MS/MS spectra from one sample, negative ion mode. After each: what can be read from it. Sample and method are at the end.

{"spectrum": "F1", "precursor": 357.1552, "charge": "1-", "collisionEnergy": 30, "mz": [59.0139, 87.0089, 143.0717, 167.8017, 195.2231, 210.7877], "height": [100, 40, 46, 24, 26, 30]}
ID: Ion formula C17H25O8-; adduct and structure open. tR 827 s.
Assigned peaks: 59.0139: C2H3O2-; 87.0089: C3H3O3-; 143.0717: C7H11O3-

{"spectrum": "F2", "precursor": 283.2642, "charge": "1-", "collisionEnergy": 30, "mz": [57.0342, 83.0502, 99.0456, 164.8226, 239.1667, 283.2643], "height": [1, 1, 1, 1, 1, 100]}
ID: Ion formula C18H35O2-; adduct and structure open. Possibly formed in the source. tR 826 s.
Assigned peaks: 57.0342: C3H5O-; 83.0502: C5H7O-; 99.0456: C5H7O2- loss of C13H28; 283.2643: precursor

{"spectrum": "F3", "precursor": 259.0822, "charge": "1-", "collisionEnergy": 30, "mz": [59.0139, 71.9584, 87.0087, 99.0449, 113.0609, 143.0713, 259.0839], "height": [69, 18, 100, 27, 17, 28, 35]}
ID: Ion formula C11H15O7-; adduct and structure open. tR 827 s.
Assigned peaks: 59.0139: C2H3O2-; 87.0087: C3H3O3- loss of C8H12O4; 99.0449: C5H7O2- loss of C6H8O5; 113.0609: C6H9O2- loss of C5H6O5; 143.0713: C7H11O3- loss of C4H4O4; 259.0839: precursor

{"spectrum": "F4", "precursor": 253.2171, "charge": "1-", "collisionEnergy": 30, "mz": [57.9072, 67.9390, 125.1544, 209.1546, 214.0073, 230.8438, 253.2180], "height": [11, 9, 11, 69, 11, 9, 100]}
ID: Ion formula C16H29O2-; adduct and structure open. Possibly formed in the source. tR 826 s.
Assigned peaks: 209.1546: C13H21O2- loss of C3H8; 253.2180: precursor

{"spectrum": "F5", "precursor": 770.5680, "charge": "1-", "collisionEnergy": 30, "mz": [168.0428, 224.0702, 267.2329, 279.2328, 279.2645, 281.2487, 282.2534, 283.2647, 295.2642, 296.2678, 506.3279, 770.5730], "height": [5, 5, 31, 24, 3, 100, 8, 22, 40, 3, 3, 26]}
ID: Likely formula C43H82NO8P ([M-H]-, ion C43H81NO8P-). Class: Glycerophospholipids. tR 829 s.
Assigned peaks: 168.0428: C4H11NO4P-; 224.0702: C7H15NO5P-; 267.2329: C17H31O2-; 279.2328: C18H31O2-; 281.2487: C18H33O2-; 283.2647: C18H35O2-; 295.2642: C19H35O2-; 770.5730: precursor

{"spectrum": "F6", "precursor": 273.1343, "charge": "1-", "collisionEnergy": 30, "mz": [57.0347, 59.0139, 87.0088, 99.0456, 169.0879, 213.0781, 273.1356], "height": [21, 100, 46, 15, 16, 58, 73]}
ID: Ion formula C13H21O6-; adduct and structure open. tR 826 s.
Assigned peaks: 57.0347: C3H5O-; 59.0139: C2H3O2-; 87.0088: C3H3O3- loss of C10H18O3; 99.0456: C5H7O2- loss of C8H14O4; 169.0879: C9H13O3- loss of C4H8O3; 273.1356: precursor

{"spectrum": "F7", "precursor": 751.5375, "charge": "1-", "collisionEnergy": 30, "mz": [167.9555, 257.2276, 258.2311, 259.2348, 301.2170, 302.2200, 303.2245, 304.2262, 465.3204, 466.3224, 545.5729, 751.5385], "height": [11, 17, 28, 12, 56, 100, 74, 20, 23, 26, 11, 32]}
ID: Not annotated. tR 827 s.

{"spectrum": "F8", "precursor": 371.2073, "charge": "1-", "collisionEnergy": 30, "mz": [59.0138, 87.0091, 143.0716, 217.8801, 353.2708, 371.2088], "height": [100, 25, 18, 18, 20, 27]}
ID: Ion formula C19H31O7-; adduct and structure open. tR 828 s.
Assigned peaks: 59.0138: C2H3O2-; 87.0091: C3H3O3-; 143.0716: C7H11O3-; 371.2088: precursor

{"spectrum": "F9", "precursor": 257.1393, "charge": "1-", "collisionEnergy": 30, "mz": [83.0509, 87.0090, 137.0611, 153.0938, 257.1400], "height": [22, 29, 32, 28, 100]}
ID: Ion formula C13H21O5-; adduct and structure open. tR 826 s.
Assigned peaks: 83.0509: C5H7O- loss of C8H14O4; 87.0090: C3H3O3- loss of C10H18O2; 137.0611: C8H9O2- loss of C5H12O3; 257.1400: precursor

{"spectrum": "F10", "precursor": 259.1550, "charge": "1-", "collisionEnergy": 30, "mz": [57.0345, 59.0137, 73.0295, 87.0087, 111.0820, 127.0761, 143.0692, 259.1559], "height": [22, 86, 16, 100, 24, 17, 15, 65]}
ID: Ion formula C13H23O5-; adduct and structure open. tR 828 s.
Assigned peaks: 57.0345: C3H5O-; 59.0137: C2H3O2-; 73.0295: C3H5O2- loss of C10H18O3; 87.0087: C3H3O3- loss of C10H20O2; 111.0820: C7H11O- loss of C6H12O4; 127.0761: C7H11O2- loss of C6H12O3; 259.1559: precursor

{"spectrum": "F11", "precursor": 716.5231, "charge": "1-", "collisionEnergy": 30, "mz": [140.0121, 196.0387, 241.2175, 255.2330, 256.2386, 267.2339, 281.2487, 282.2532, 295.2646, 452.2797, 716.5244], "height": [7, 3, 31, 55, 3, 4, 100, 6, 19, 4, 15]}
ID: [M-H]- of PE 34:1, C39H76NO8P (rule-based lipid annotation). tR 827 s.
Assigned peaks: 140.0121: C2H7NO4P-; 241.2175: C15H29O2-; 255.2330: C16H31O2-; 267.2339: C17H31O2-; 281.2487: C18H33O2-; 295.2646: C19H35O2-; 716.5244: precursor

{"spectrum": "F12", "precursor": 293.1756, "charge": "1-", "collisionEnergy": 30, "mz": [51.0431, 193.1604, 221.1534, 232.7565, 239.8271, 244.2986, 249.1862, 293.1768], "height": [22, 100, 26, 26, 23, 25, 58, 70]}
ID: Ion formula C17H25O4-; adduct and structure open. tR 828 s.
Assigned peaks: 193.1604: C13H21O- loss of C4H4O3; 249.1862: C16H25O2- loss of CO2; 293.1768: precursor

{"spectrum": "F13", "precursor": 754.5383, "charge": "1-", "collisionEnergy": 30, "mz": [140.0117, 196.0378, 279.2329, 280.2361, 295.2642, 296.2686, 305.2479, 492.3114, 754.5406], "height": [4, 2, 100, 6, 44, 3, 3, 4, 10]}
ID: phosphatidylethanolamine; PE 18:2_19:1; C42H78NO8P; [M-H]-. tR 826 s.
Assigned peaks: 140.0117: C2H7NO4P-; 279.2329: C18H31O2-; 295.2642: C19H35O2-; 754.5406: precursor

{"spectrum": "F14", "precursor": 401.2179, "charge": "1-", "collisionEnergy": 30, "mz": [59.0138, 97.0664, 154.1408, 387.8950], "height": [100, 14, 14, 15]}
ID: Ion formula C20H33O8-; adduct and structure open. tR 826 s.
Assigned peaks: 59.0138: C2H3O2-; 97.0664: C6H9O-

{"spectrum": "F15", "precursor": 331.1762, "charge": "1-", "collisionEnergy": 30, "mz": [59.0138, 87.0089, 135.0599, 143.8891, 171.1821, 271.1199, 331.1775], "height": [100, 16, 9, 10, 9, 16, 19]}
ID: Ion formula C16H27O7-; adduct and structure open. tR 828 s.
Assigned peaks: 59.0138: C2H3O2-; 87.0089: C3H3O3-; 331.1775: precursor

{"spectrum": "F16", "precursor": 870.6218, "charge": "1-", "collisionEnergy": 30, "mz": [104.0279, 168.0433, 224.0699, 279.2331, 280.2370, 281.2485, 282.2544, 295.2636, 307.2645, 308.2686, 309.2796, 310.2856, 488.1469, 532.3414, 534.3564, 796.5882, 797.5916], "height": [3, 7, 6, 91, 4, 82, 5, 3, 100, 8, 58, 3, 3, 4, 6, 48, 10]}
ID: Lipid: PC 38:3 (C46H86NO8P, [M+CH3COO]-). tR 828 s.
Assigned peaks: 168.0433: C4H11NO4P-; 224.0699: C7H15NO5P-; 279.2331: C18H31O2-; 281.2485: C18H33O2-; 307.2645: C20H35O2-; 309.2796: C20H37O2-; 532.3414: C27H51NO7P-; 534.3564: C27H53NO7P-; 796.5882: C45H83NO8P- loss of C3H6O2

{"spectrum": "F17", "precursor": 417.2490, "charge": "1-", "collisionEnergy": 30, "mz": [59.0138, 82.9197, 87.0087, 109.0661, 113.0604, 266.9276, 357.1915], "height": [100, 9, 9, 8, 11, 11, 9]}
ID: Ion formula C21H37O8-; adduct and structure open. tR 827 s.
Assigned peaks: 59.0138: C2H3O2-; 87.0087: C3H3O3-; 109.0661: C7H9O-; 113.0604: C6H9O2-; 357.1915: C18H29O7- loss of C3H8O

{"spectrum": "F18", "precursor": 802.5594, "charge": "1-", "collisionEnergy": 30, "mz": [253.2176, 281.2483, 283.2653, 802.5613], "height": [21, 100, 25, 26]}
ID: Ion formula C43H81NO10P-; adduct and structure open. Class: Glycerophospholipids. tR 828 s.
Assigned peaks: 253.2176: C16H29O2-; 281.2483: C18H33O2-; 283.2653: C18H35O2-; 802.5613: precursor

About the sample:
Sample origin: Caenorhabditis elegans
Instrument: Thermo Orbitrap ID-X Tribrid
Sample metadata: genotype: osm-8(dr170) ptr-23(dr180) double mutant; medium: NGM plates with OP50, 51 mM NaCl; time: day 1 adult; method: negative mode lipidomics, C18; material: whole worms (day 1 adults); sample source: C.Elegans tissue
Data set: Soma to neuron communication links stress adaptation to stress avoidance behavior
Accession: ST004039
